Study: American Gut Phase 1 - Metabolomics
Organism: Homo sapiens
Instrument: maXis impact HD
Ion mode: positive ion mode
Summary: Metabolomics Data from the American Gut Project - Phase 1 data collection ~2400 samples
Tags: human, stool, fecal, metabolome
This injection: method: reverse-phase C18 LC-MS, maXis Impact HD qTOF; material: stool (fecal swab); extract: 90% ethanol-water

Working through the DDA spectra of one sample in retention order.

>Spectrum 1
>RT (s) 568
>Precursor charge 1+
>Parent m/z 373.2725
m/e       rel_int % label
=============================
108.0534  7
145.1006  20        C11H13+
163.1074  7
170.0339  7
191.1046  11
199.1481  6         C15H19+
213.1678  14
221.1536  7         C14H21O2+
228.1521  8
239.1548  10
239.1866  11
243.1665  9
245.1536  15        C16H21O2+
247.1731  7
254.1966  7
259.1742  10
274.1904  7
283.2607  14
287.1977  8
321.2788  10
327.2044  7
337.2458  8
339.2548  6
354.2387  8
355.2643  100       C24H35O2+
355.3405  9
356.2560  23
373.2700  28        C24H37O3+ precursor
Composition C24H37O3+; not identified further. Class: Steroids and steroid derivatives.

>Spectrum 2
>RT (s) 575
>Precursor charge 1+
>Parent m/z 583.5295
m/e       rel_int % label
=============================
83.0819   6
85.1016   7         C6H13+
97.1009   6         C7H13+
115.0759  7         C6H11O2+
129.0898  15        C7H13O2+
135.1153  11
141.1270  7         C9H17O+
147.1140  6
153.1250  7
163.1500  9
167.1440  14
205.1923  5
227.2027  8
247.2392  16
253.2507  7         C17H33O+
263.2343  9
265.2519  64        C18H33O+
266.2459  9
282.2492  7
283.2639  100       C18H35O2+
284.2731  22
285.2565  5         C21H33+
299.2587  81        C18H35O3+
300.2596  14
308.3076  5
529.4863  6
546.0989  5
558.1028  6
Likely formula C36H70O5 ([M+H]+, ion C36H71O5+).
Candidates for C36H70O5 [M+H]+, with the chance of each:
  0.07 12-(12-hydroxyoctadecanoyloxy)octadecanoic acid, CCCCCCC(O)CCCCCCCCCCC(=O)OC(CCCCCC)CCCCCCCCCCC(=O)O
  0.05 12-(7-hydroxyoctadecanoyloxy)octadecanoic acid, CCCCCCCCCCCC(O)CCCCCC(=O)OC(CCCCCC)CCCCCCCCCCC(=O)O
  0.03 18-(18-hydroxyoctadecanoyloxy)octadecanoic acid, O=C(O)CCCCCCCCCCCCCCCCCOC(=O)CCCCCCCCCCCCCCCCCO
  0.85 none of these

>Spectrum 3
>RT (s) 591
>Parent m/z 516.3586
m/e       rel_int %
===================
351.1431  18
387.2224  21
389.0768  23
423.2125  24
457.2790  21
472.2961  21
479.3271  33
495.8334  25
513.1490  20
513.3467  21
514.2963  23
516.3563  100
No annotation.

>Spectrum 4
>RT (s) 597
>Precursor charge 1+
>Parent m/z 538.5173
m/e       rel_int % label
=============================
87.0441   7         C4H7O2+
95.0842   11
133.1055  5
252.2703  10
264.2682  84        C18H34N+
265.2725  25
270.2763  8
282.2799  73        C18H36NO+
283.2889  6
284.2945  12        C18H38NO+
298.3380  5
299.3076  11
300.3292  5
355.0807  5
380.7308  6
489.8224  8
500.4980  7
502.5123  7
503.5025  10
504.6144  6
520.4476  5
520.5107  90        C34H66NO2+
521.4641  5
521.5149  56
522.5156  12
536.4362  14
536.5770  100
538.5109  15
Head-group and chain ions give ceramide: Cer 18:1;O2/16:0, C34H67NO3, [M+H]+.
